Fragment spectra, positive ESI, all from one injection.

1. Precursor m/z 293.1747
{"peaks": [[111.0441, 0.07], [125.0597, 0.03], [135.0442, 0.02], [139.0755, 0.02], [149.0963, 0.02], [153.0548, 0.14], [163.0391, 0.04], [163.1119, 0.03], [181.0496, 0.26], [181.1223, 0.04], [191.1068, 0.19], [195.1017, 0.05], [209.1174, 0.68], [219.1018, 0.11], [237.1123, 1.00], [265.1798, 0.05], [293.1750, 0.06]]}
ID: The ion is C17H25O4+. Confidence 0.99. RT = 9.2 min.
Assigned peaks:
- 111.0441 = C6H7O2+ (loss of C11H18O2)
- 153.0548 = C8H9O3+ (loss of C9H16O)
- 163.0391 = C9H7O3+ (loss of C8H18O)
- 181.0496 = C9H9O4+ (loss of C8H16)
- 181.1223 = C11H17O2+ (loss of C6H8O2)
- 191.1068 = C12H15O2+ (loss of C5H10O2)
- 195.1017 = C11H15O3+ (loss of C6H10O)
- 209.1174 = C12H17O3+ (loss of C5H8O)
- 219.1018 = C13H15O3+ (loss of C4H10O)
- 237.1123 = C13H17O4+ (loss of C4H8)
- 265.1798 = C16H25O3+ (loss of CO)
- 293.1750 = precursor

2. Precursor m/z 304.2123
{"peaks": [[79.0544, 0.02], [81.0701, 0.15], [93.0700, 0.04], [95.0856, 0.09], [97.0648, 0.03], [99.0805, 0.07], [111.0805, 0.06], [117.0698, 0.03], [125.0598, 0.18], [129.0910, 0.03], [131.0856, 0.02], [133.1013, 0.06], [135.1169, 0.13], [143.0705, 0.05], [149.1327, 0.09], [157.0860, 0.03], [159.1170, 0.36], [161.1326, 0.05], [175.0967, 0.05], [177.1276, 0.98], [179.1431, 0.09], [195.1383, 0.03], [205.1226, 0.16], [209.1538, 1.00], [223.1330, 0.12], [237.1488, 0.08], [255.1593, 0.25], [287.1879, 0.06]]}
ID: The ion is C15H30NO5+. Confidence 1.00. RT = 9.2 min.
Assigned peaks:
- 81.0701 = C6H9+
- 93.0700 = C7H9+
- 95.0856 = C7H11+
- 99.0805 = C6H11O+
- 111.0805 = C7H11O+ (loss of C8H19NO4)
- 125.0598 = C7H9O2+ (loss of C8H21NO3)
- 133.1013 = C10H13+ (loss of C5H17NO5)
- 135.1169 = C10H15+ (loss of C5H15NO5)
- 143.0705 = C7H11O3+ (loss of C8H19NO2)
- 149.1327 = C11H17+ (loss of C4H13NO5)
- 159.1170 = C12H15+ (loss of C3H15NO5)
- 161.1326 = C12H17+ (loss of C3H13NO5)
- 175.0967 = C8H15O4+ (loss of C7H15NO)
- 177.1276 = C12H17O+ (loss of C3H13NO4)
- 179.1431 = C12H19O+ (loss of C3H11NO4)
- 205.1226 = C13H17O2+ (loss of C2H13NO3)
- 209.1538 = C13H21O2+ (loss of C2H9NO3)
- 223.1330 = C13H19O3+ (loss of C2H11NO2)
- 237.1488 = C14H21O3+ (loss of CH9NO2)
- 255.1593 = C14H23O4+ (loss of CH7NO)

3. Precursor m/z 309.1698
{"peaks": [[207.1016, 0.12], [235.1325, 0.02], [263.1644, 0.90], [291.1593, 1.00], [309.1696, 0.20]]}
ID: The ion is C17H25O5+. Confidence 1.00. RT = 9.2 min.
Assigned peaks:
- 207.1016 = C12H15O3+ (loss of C5H10O2)
- 263.1644 = C16H23O3+ (loss of CH2O2)
- 291.1593 = C17H23O4+ (loss of H2O)
- 309.1696 = precursor

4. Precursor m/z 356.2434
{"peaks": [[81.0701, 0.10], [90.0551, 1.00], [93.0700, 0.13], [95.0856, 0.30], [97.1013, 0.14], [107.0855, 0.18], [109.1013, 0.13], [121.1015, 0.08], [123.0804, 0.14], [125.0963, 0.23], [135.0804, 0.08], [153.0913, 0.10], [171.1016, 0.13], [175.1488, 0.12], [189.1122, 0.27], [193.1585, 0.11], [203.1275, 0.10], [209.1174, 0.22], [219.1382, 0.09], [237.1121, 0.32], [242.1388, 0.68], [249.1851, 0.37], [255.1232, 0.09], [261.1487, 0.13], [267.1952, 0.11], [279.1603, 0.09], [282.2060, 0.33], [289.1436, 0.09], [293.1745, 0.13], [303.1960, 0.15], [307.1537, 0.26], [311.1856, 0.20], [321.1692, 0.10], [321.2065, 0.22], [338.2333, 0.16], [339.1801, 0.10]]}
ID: The ion is C19H34NO5+. Likely class: Carboxylic acids and derivatives. Confidence 1.00. RT = 9.2 min.
Assigned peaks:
- 81.0701 = C6H9+
- 90.0551 = C3H8NO2+
- 93.0700 = C7H9+
- 95.0856 = C7H11+
- 97.1013 = C7H13+
- 107.0855 = C8H11+
- 109.1013 = C8H13+
- 121.1015 = C9H13+
- 123.0804 = C8H11O+
- 125.0963 = C8H13O+
- 135.0804 = C9H11O+
- 153.0913 = C9H13O2+
- 171.1016 = C9H15O3+ (loss of C10H19NO2)
- 175.1488 = C13H19+ (loss of C6H15NO5)
- 189.1122 = C9H17O4+ (loss of C10H17NO)
- 193.1585 = C13H21O+ (loss of C6H13NO4)
- 203.1275 = C10H19O4+ (loss of C9H15NO)
- 209.1174 = C12H17O3+ (loss of C7H17NO2)
- 242.1388 = C12H20NO4+ (loss of C7H14O)
- 249.1851 = C16H25O2+ (loss of C3H9NO3)
- 255.1232 = C13H19O5+ (loss of C6H15N)
- 261.1487 = C16H21O3+ (loss of C3H13NO2)
- 267.1952 = C16H27O3+ (loss of C3H7NO2)
- 279.1603 = C16H23O4+ (loss of C3H11NO)
- 282.2060 = C16H28NO3+ (loss of C3H6O2)
- 293.1745 = C17H25O4+ (loss of C2H9NO)
- 303.1960 = C19H27O3+ (loss of 2 H2O + NH3)
- 311.1856 = C17H27O5+ (loss of C2H7N)
- 321.2065 = C19H29O4+ (loss of H2O + NH3)
- 338.2333 = C19H32NO4+ (loss of H2O)

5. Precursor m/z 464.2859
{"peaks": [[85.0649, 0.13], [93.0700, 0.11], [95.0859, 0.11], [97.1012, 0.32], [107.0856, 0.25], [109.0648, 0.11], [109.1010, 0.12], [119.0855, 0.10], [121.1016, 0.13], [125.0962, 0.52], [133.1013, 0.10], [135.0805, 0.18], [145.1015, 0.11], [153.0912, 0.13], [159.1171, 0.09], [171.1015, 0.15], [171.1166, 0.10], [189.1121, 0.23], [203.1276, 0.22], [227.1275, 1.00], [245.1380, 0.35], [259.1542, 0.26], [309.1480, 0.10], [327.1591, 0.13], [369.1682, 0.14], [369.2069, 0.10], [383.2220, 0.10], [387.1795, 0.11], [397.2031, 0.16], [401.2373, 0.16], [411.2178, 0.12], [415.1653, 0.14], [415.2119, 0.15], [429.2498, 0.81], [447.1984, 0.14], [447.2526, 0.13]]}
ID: C22H42NO9+; most likely C22H38O9 as [M+NH4]+. No structure assigned. Confidence 0.93. RT = 9.2 min.
Possible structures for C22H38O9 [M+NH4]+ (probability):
- COC(=O)CCCCCCCC(=O)OCC(O)COC(=O)CCCCCCCC(=O)O (in silico), p=5%
- COC(=O)CCCCCCCC(=O)OC(CO)COC(=O)CCCCCCCC(=O)O (in silico), p=4%
- COC(=O)CCCCCCCC(=O)OCC(CO)OC(=O)CCCCCCCC(=O)O (in silico), p=4%
- not listed, p=87%
Assigned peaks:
- 85.0649 = C5H9O+
- 93.0700 = C7H9+
- 95.0859 = C7H11+
- 97.1012 = C7H13+
- 107.0856 = C8H11+
- 109.0648 = C7H9O+
- 109.1010 = C8H13+
- 119.0855 = C9H11+
- 121.1016 = C9H13+
- 125.0962 = C8H13O+
- 133.1013 = C10H13+
- 135.0805 = C9H11O+
- 145.1015 = C11H13+
- 153.0912 = C9H13O2+
- 159.1171 = C12H15+
- 171.1015 = C9H15O3+
- 171.1166 = C13H15+
- 189.1121 = C9H17O4+
- 203.1276 = C10H19O4+
- 227.1275 = C12H19O4+
- 245.1380 = C12H21O5+
- 259.1542 = C13H23O5+
- 429.2498 = C22H37O8+ (loss of H2O + NH3)

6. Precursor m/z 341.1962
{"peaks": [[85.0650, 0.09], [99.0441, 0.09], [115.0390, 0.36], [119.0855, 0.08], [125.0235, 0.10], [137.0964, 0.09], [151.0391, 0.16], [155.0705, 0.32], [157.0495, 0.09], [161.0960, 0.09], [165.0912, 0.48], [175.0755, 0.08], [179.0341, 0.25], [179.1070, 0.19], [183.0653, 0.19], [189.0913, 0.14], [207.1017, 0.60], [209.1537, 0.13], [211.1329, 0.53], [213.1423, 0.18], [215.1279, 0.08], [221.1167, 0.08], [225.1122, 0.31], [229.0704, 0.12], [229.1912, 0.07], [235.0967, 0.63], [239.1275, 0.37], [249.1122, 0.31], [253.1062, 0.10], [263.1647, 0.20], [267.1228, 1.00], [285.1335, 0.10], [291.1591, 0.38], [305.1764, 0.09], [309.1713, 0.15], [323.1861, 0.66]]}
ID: The ion is C18H29O6+. Confidence 0.97. RT = 9.3 min.
Assigned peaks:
- 85.0650 = C5H9O+
- 99.0441 = C5H7O2+
- 115.0390 = C5H7O3+
- 119.0855 = C9H11+
- 125.0235 = C6H5O3+
- 137.0964 = C9H13O+
- 151.0391 = C8H7O3+ (loss of C10H22O3)
- 155.0705 = C8H11O3+ (loss of C10H18O3)
- 157.0495 = C7H9O4+ (loss of C11H20O2)
- 161.0960 = C11H13O+ (loss of C7H16O5)
- 165.0912 = C10H13O2+ (loss of C8H16O4)
- 175.0755 = C11H11O2+ (loss of C7H18O4)
- 179.0341 = C9H7O4+ (loss of C9H22O2)
- 179.1070 = C11H15O2+ (loss of C7H14O4)
- 183.0653 = C9H11O4+ (loss of C9H18O2)
- 207.1017 = C12H15O3+ (loss of C6H14O3)
- 209.1537 = C13H21O2+ (loss of C5H8O4)
- 211.1329 = C12H19O3+ (loss of C6H10O3)
- 215.1279 = C11H19O4+ (loss of C7H10O2)
- 221.1167 = C13H17O3+ (loss of C5H12O3)
- 225.1122 = C12H17O4+ (loss of C6H12O2)
- 229.0704 = C10H13O6+ (loss of C8H16)
- 239.1275 = C13H19O4+ (loss of C5H10O2)
- 263.1647 = C16H23O3+ (loss of C2H6O3)
- 267.1228 = C14H19O5+ (loss of C4H10O)
- 285.1335 = C14H21O6+ (loss of C4H8)
- 291.1591 = C17H23O4+ (loss of CH6O2)
- 323.1861 = C18H27O5+ (loss of H2O)

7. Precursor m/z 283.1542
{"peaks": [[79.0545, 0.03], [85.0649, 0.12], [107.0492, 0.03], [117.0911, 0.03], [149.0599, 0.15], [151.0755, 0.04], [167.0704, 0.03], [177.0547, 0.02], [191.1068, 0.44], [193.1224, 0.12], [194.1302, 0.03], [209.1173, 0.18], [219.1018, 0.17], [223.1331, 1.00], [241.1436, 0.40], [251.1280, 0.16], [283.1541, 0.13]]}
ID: The ion is C15H23O5+. Confidence 1.00. RT = 9.3 min.
Assigned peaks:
- 85.0649 = C5H9O+ (loss of C10H14O4)
- 149.0599 = C9H9O2+ (loss of C6H14O3)
- 151.0755 = C9H11O2+ (loss of C6H12O3)
- 191.1068 = C12H15O2+ (loss of C3H8O3)
- 193.1224 = C12H17O2+ (loss of C3H6O3)
- 209.1173 = C12H17O3+ (loss of C3H6O2)
- 219.1018 = C13H15O3+ (loss of C2H8O2)
- 223.1331 = C13H19O3+ (loss of C2H4O2)
- 241.1436 = C13H21O4+ (loss of C2H2O)
- 251.1280 = C14H19O4+ (loss of CH4O)
- 283.1541 = precursor

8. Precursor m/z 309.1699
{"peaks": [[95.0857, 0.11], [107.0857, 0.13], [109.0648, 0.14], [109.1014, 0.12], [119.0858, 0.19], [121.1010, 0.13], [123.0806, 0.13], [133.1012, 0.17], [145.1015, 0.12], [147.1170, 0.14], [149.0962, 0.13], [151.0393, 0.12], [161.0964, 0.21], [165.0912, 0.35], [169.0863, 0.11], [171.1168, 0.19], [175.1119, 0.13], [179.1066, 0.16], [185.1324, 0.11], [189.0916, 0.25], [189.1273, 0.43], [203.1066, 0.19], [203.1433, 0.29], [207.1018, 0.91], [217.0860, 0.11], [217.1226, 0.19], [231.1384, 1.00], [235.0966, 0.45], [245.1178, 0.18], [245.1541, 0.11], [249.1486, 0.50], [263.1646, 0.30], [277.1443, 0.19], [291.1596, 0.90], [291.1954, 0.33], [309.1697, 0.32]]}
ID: The ion is C17H25O5+. Confidence 1.00. RT = 9.4 min.
Assigned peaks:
- 95.0857 = C7H11+
- 107.0857 = C8H11+
- 109.0648 = C7H9O+
- 109.1014 = C8H13+
- 119.0858 = C9H11+ (loss of C8H14O5)
- 121.1010 = C9H13+ (loss of C8H12O5)
- 123.0806 = C8H11O+ (loss of C9H14O4)
- 133.1012 = C10H13+ (loss of C7H12O5)
- 145.1015 = C11H13+ (loss of C6H12O5)
- 147.1170 = C11H15+ (loss of C6H10O5)
- 149.0962 = C10H13O+ (loss of C7H12O4)
- 151.0393 = C8H7O3+ (loss of C9H18O2)
- 161.0964 = C11H13O+ (loss of C6H12O4)
- 165.0912 = C10H13O2+ (loss of C7H12O3)
- 169.0863 = C9H13O3+ (loss of C8H12O2)
- 171.1168 = C13H15+ (loss of C4H10O5)
- 175.1119 = C12H15O+ (loss of C5H10O4)
- 179.1066 = C11H15O2+ (loss of C6H10O3)
- 185.1324 = C14H17+ (loss of C3H8O5)
- 189.0916 = C12H13O2+ (loss of C5H12O3)
- 189.1273 = C13H17O+ (loss of C4H8O4)
- 203.1066 = C13H15O2+ (loss of C4H10O3)
- 203.1433 = C14H19O+ (loss of C3H6O4)
- 207.1018 = C12H15O3+ (loss of C5H10O2)
- 217.1226 = C14H17O2+ (loss of C3H8O3)
- 231.1384 = C15H19O2+ (loss of C2H6O3)
- 235.0966 = C13H15O4+ (loss of C4H10O)
- 245.1178 = C15H17O3+ (loss of C2H8O2)
- 245.1541 = C16H21O2+ (loss of CH2O2 + H2O)
- 249.1486 = C15H21O3+ (loss of C2H4O2)
- 263.1646 = C16H23O3+ (loss of CH2O2)
- 277.1443 = C16H21O4+ (loss of CH4O)
- 291.1596 = C17H23O4+ (loss of H2O)
- 309.1697 = precursor

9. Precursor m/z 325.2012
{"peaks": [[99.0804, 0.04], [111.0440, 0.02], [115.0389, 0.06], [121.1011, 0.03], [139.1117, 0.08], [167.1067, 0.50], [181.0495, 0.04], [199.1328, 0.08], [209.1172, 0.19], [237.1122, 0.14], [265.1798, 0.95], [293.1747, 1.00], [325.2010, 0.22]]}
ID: The ion is C18H29O5+. Confidence 1.00. RT = 9.5 min.
Assigned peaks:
- 115.0389 = C5H7O3+
- 139.1117 = C9H15O+ (loss of C9H14O4)
- 167.1067 = C10H15O2+ (loss of C8H14O3)
- 181.0495 = C9H9O4+ (loss of C9H20O)
- 199.1328 = C11H19O3+ (loss of C7H10O2)
- 209.1172 = C12H17O3+ (loss of C6H12O2)
- 237.1122 = C13H17O4+ (loss of C5H12O)
- 265.1798 = C16H25O3+ (loss of C2H4O2)
- 293.1747 = C17H25O4+ (loss of CH4O)
- 325.2010 = precursor

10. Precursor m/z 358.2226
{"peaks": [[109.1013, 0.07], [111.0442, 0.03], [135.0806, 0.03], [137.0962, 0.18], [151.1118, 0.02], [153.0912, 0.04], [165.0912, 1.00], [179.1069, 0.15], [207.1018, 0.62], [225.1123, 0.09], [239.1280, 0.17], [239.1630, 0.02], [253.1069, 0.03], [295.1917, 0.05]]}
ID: C18H32NO6+; most likely C18H28O6 as [M+NH4]+. No structure assigned. Confidence 0.93. RT = 9.6 min.
Assigned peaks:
- 109.1013 = C8H13+
- 137.0962 = C9H13O+
- 153.0912 = C9H13O2+
- 165.0912 = C10H13O2+ (loss of C8H19NO4)
- 179.1069 = C11H15O2+ (loss of C7H17NO4)
- 225.1123 = C12H17O4+ (loss of C6H15NO2)
- 239.1280 = C13H19O4+ (loss of C5H13NO2)
- 295.1917 = C17H27O4+ (loss of CH5NO2)

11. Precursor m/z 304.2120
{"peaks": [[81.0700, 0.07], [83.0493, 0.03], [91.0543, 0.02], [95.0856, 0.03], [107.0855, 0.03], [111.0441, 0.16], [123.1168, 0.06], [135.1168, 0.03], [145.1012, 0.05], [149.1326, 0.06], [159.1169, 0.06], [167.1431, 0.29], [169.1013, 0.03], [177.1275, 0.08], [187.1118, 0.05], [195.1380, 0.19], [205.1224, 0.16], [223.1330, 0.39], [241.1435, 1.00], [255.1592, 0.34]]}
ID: The ion is C15H30NO5+. Confidence 1.00. RT = 9.6 min.
Assigned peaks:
- 81.0700 = C6H9+
- 111.0441 = C6H7O2+ (loss of C9H23NO3)
- 123.1168 = C9H15+ (loss of C6H15NO5)
- 145.1012 = C11H13+ (loss of C4H17NO5)
- 149.1326 = C11H17+ (loss of C4H13NO5)
- 159.1169 = C12H15+ (loss of C3H15NO5)
- 167.1431 = C11H19O+ (loss of C4H11NO4)
- 177.1275 = C12H17O+ (loss of C3H13NO4)
- 187.1118 = C13H15O+ (loss of C2H15NO4)
- 195.1380 = C12H19O2+ (loss of C3H11NO3)
- 205.1224 = C13H17O2+ (loss of C2H13NO3)
- 223.1330 = C13H19O3+ (loss of C2H11NO2)
- 241.1435 = C13H21O4+ (loss of C2H9NO)
- 255.1592 = C14H23O4+ (loss of CH7NO)

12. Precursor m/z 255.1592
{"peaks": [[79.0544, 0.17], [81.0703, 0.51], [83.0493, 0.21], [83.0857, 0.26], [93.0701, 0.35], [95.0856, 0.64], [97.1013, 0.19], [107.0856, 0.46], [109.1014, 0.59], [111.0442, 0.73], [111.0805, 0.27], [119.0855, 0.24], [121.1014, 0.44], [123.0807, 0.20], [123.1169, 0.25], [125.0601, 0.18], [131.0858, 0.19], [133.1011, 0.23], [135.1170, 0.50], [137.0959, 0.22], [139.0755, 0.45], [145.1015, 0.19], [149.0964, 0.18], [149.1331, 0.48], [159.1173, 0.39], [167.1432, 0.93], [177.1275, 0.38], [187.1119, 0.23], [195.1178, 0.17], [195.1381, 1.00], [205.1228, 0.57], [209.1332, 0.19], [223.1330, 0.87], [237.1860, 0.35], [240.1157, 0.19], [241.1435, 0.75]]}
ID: The ion is C14H23O4+. May be an in-source fragment. Confidence 1.00. RT = 9.6 min.
Assigned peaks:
- 79.0544 = C6H7+ (loss of C8H16O4)
- 81.0703 = C6H9+ (loss of C8H14O4)
- 83.0493 = C5H7O+ (loss of C9H16O3)
- 83.0857 = C6H11+ (loss of C8H12O4)
- 93.0701 = C7H9+ (loss of C7H14O4)
- 95.0856 = C7H11+ (loss of C7H12O4)
- 97.1013 = C7H13+ (loss of C7H10O4)
- 107.0856 = C8H11+ (loss of C6H12O4)
- 109.1014 = C8H13+ (loss of C6H10O4)
- 111.0442 = C6H7O2+ (loss of C8H16O2)
- 111.0805 = C7H11O+ (loss of C7H12O3)
- 119.0855 = C9H11+ (loss of C5H12O4)
- 121.1014 = C9H13+ (loss of C5H10O4)
- 123.0807 = C8H11O+ (loss of C6H12O3)
- 123.1169 = C9H15+ (loss of C5H8O4)
- 125.0601 = C7H9O2+ (loss of C7H14O2)
- 131.0858 = C10H11+ (loss of C4H12O4)
- 133.1011 = C10H13+ (loss of C4H10O4)
- 135.1170 = C10H15+ (loss of C4H8O4)
- 137.0959 = C9H13O+ (loss of C5H10O3)
- 139.0755 = C8H11O2+ (loss of C6H12O2)
- 145.1015 = C11H13+ (loss of C3H10O4)
- 149.0964 = C10H13O+ (loss of C4H10O3)
- 149.1331 = C11H17+ (loss of C3H6O4)
- 159.1173 = C12H15+ (loss of C2H8O4)
- 167.1432 = C11H19O+ (loss of C3H4O3)
- 177.1275 = C12H17O+ (loss of C2H6O3)
- 187.1119 = C13H15O+ (loss of CH8O3)
- 195.1381 = C12H19O2+ (loss of C2H4O2)
- 205.1228 = C13H17O2+ (loss of CH6O2)
- 223.1330 = C13H19O3+ (loss of CH4O)
- 241.1435 = C13H21O4+ (loss of CH2)

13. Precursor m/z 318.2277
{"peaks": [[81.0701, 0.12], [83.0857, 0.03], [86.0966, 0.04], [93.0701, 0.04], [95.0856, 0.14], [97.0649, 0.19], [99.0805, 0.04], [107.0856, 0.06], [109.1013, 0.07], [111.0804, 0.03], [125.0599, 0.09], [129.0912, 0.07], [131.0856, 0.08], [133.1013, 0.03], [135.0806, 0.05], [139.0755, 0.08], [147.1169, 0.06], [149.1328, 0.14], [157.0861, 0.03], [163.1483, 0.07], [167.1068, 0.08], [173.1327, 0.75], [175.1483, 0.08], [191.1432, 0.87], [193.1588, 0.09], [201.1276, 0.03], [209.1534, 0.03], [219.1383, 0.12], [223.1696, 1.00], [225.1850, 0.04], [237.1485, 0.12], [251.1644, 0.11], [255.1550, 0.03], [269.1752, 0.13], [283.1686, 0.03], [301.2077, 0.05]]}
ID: The ion is C16H32NO5+. Confidence 1.00. RT = 9.6 min.
Assigned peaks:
- 81.0701 = C6H9+
- 95.0856 = C7H11+
- 97.0649 = C6H9O+
- 107.0856 = C8H11+
- 109.1013 = C8H13+
- 125.0599 = C7H9O2+ (loss of C9H23NO3)
- 129.0912 = C7H13O2+ (loss of C9H19NO3)
- 131.0856 = C10H11+ (loss of C6H21NO5)
- 135.0806 = C9H11O+ (loss of C7H21NO4)
- 139.0755 = C8H11O2+ (loss of C8H21NO3)
- 147.1169 = C11H15+ (loss of C5H17NO5)
- 149.1328 = C11H17+ (loss of C5H15NO5)
- 163.1483 = C12H19+ (loss of C4H13NO5)
- 167.1068 = C10H15O2+ (loss of C6H17NO3)
- 173.1327 = C13H17+ (loss of C3H15NO5)
- 175.1483 = C13H19+ (loss of C3H13NO5)
- 191.1432 = C13H19O+ (loss of C3H13NO4)
- 193.1588 = C13H21O+ (loss of C3H11NO4)
- 219.1383 = C14H19O2+ (loss of C2H13NO3)
- 223.1696 = C14H23O2+ (loss of C2H9NO3)
- 237.1485 = C14H21O3+ (loss of C2H11NO2)
- 251.1644 = C15H23O3+ (loss of CH9NO2)
- 269.1752 = C15H25O4+ (loss of CH7NO)

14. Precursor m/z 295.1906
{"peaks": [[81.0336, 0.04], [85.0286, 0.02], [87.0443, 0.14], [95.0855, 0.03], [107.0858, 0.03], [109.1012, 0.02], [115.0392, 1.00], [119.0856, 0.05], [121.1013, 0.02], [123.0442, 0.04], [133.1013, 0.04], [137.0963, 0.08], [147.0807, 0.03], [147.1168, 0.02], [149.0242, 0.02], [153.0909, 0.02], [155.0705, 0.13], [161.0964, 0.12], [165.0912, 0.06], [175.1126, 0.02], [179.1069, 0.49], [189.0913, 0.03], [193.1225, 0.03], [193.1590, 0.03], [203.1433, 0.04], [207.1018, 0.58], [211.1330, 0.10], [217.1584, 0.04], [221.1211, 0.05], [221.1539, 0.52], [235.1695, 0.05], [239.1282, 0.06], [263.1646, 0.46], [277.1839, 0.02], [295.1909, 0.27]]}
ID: The ion is C17H27O4+. Confidence 1.00. RT = 9.7 min.
Assigned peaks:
- 87.0443 = C4H7O2+
- 115.0392 = C5H7O3+ (loss of C12H20O)
- 119.0856 = C9H11+ (loss of C8H16O4)
- 123.0442 = C7H7O2+ (loss of C10H20O2)
- 137.0963 = C9H13O+ (loss of C8H14O3)
- 155.0705 = C8H11O3+ (loss of C9H16O)
- 161.0964 = C11H13O+ (loss of C6H14O3)
- 165.0912 = C10H13O2+ (loss of C7H14O2)
- 179.1069 = C11H15O2+ (loss of C6H12O2)
- 207.1018 = C12H15O3+ (loss of C5H12O)
- 211.1330 = C12H19O3+ (loss of C5H8O)
- 217.1584 = C15H21O+ (loss of C2H6O3)
- 221.1539 = C14H21O2+ (loss of C3H6O2)
- 235.1695 = C15H23O2+ (loss of C2H4O2)
- 239.1282 = C13H19O4+ (loss of C4H8)
- 263.1646 = C16H23O3+ (loss of CH4O)
- 295.1909 = precursor

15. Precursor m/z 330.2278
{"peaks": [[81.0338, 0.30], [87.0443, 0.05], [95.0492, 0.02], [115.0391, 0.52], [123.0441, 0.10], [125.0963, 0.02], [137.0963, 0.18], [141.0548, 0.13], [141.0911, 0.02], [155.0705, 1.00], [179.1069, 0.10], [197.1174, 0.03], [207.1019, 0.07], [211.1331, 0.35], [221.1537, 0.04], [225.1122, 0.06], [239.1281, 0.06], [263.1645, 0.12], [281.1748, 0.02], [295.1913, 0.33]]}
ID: C17H32NO5+; most likely C17H28O5 as [M+NH4]+. No structure assigned. Confidence 0.95. RT = 9.7 min.
Assigned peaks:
- 81.0338 = C5H5O+
- 87.0443 = C4H7O2+
- 115.0391 = C5H7O3+
- 123.0441 = C7H7O2+
- 137.0963 = C9H13O+ (loss of C8H19NO4)
- 141.0548 = C7H9O3+ (loss of C10H23NO2)
- 155.0705 = C8H11O3+ (loss of C9H21NO2)
- 179.1069 = C11H15O2+ (loss of C6H17NO3)
- 211.1331 = C12H19O3+ (loss of C5H13NO2)
- 263.1645 = C16H23O3+ (loss of CH9NO2)
- 295.1913 = C17H27O4+ (loss of H2O + NH3)

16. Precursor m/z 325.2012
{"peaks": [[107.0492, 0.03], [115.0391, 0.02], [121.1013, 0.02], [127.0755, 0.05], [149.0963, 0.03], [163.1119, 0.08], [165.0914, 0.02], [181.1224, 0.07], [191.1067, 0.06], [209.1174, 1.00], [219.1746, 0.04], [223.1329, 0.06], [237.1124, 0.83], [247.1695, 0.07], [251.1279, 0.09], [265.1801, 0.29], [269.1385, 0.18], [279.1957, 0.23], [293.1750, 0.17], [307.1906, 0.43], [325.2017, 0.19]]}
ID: The ion is C18H29O5+. Confidence 0.97. RT = 9.7 min.
Assigned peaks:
- 127.0755 = C7H11O2+ (loss of C11H18O3)
- 163.1119 = C11H15O+ (loss of C7H14O4)
- 181.1224 = C11H17O2+ (loss of C7H12O3)
- 191.1067 = C12H15O2+ (loss of C6H14O3)
- 209.1174 = C12H17O3+ (loss of C6H12O2)
- 223.1329 = C13H19O3+ (loss of C5H10O2)
- 237.1124 = C13H17O4+ (loss of C5H12O)
- 247.1695 = C16H23O2+ (loss of C2H6O3)
- 251.1279 = C14H19O4+ (loss of C4H10O)
- 265.1801 = C16H25O3+ (loss of C2H4O2)
- 269.1385 = C14H21O5+ (loss of C4H8)
- 279.1957 = C17H27O3+ (loss of CH2O2)
- 293.1750 = C17H25O4+ (loss of CH4O)
- 307.1906 = C18H27O4+ (loss of H2O)
- 325.2017 = precursor

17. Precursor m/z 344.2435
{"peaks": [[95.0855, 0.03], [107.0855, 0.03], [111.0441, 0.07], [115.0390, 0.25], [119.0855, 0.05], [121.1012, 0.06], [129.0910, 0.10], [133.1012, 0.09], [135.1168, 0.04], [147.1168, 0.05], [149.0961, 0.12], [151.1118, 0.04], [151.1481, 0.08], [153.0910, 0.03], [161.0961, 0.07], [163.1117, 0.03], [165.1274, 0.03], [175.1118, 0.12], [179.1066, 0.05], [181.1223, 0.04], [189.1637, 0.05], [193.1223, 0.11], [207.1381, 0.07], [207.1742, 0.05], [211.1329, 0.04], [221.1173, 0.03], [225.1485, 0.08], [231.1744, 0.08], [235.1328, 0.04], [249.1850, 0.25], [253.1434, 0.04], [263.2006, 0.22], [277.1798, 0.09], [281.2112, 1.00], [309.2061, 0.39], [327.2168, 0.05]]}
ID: The ion is C18H34NO5+. Confidence 1.00. RT = 9.7 min.
Assigned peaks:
- 111.0441 = C6H7O2+
- 115.0390 = C5H7O3+
- 119.0855 = C9H11+
- 121.1012 = C9H13+
- 129.0910 = C7H13O2+
- 133.1012 = C10H13+
- 135.1168 = C10H15+
- 147.1168 = C11H15+ (loss of C7H19NO5)
- 149.0961 = C10H13O+ (loss of C8H21NO4)
- 151.1481 = C11H19+ (loss of C7H15NO5)
- 161.0961 = C11H13O+ (loss of C7H21NO4)
- 175.1118 = C12H15O+ (loss of C6H19NO4)
- 179.1066 = C11H15O2+ (loss of C7H19NO3)
- 181.1223 = C11H17O2+ (loss of C7H17NO3)
- 189.1637 = C14H21+ (loss of C4H13NO5)
- 207.1742 = C14H23O+ (loss of C4H11NO4)
- 211.1329 = C12H19O3+ (loss of C6H15NO2)
- 225.1485 = C13H21O3+ (loss of C5H13NO2)
- 231.1744 = C16H23O+ (loss of C2H11NO4)
- 249.1850 = C16H25O2+ (loss of C2H9NO3)
- 263.2006 = C17H27O2+ (loss of CH7NO3)
- 277.1798 = C17H25O3+ (loss of CH9NO2)
- 281.2112 = C17H29O3+ (loss of CH5NO2)
- 309.2061 = C18H29O4+ (loss of H2O + NH3)
- 327.2168 = C18H31O5+ (loss of NH3)

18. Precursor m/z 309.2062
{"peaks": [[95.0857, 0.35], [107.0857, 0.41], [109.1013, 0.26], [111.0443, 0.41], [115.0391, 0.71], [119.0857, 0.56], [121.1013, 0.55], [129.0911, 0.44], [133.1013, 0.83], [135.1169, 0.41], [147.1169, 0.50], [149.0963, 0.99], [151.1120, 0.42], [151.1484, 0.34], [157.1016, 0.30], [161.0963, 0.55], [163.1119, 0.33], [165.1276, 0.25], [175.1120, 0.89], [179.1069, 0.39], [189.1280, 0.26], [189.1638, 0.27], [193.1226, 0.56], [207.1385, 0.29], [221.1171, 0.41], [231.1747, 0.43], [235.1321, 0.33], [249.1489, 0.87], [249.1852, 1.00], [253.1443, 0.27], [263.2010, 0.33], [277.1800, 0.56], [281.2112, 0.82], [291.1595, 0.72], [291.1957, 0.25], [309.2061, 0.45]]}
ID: The ion is C18H29O4+. Confidence 0.99. RT = 9.7 min.
Assigned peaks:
- 95.0857 = C7H11+
- 107.0857 = C8H11+
- 109.1013 = C8H13+
- 111.0443 = C6H7O2+ (loss of C12H22O2)
- 115.0391 = C5H7O3+ (loss of C13H22O)
- 119.0857 = C9H11+ (loss of C9H18O4)
- 121.1013 = C9H13+ (loss of C9H16O4)
- 129.0911 = C7H13O2+ (loss of C11H16O2)
- 133.1013 = C10H13+ (loss of C8H16O4)
- 135.1169 = C10H15+ (loss of C8H14O4)
- 147.1169 = C11H15+ (loss of C7H14O4)
- 149.0963 = C10H13O+ (loss of C8H16O3)
- 151.1120 = C10H15O+ (loss of C8H14O3)
- 151.1484 = C11H19+ (loss of C7H10O4)
- 157.1016 = C12H13+ (loss of C6H16O4)
- 161.0963 = C11H13O+ (loss of C7H16O3)
- 163.1119 = C11H15O+ (loss of C7H14O3)
- 165.1276 = C11H17O+ (loss of C7H12O3)
- 175.1120 = C12H15O+ (loss of C6H14O3)
- 179.1069 = C11H15O2+ (loss of C7H14O2)
- 189.1280 = C13H17O+ (loss of C5H12O3)
- 189.1638 = C14H21+ (loss of C4H8O4)
- 193.1226 = C12H17O2+ (loss of C6H12O2)
- 207.1385 = C13H19O2+ (loss of C5H10O2)
- 221.1171 = C13H17O3+ (loss of C5H12O)
- 231.1747 = C16H23O+ (loss of C2H6O3)
- 249.1489 = C15H21O3+ (loss of C3H8O)
- 249.1852 = C16H25O2+ (loss of C2H4O2)
- 253.1443 = C14H21O4+ (loss of C4H8)
- 263.2010 = C17H27O2+ (loss of CH2O2)
- 277.1800 = C17H25O3+ (loss of CH4O)
- 281.2112 = C17H29O3+ (loss of CO)
- 291.1957 = C18H27O3+ (loss of H2O)
- 309.2061 = precursor

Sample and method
Source given for the study: Ocean Environmental Samples
Instrument: Q Exactive
Run details: method: Q Exactive LC-MS
Title: 220420 PlumesBlooms EnvMetabOrbi
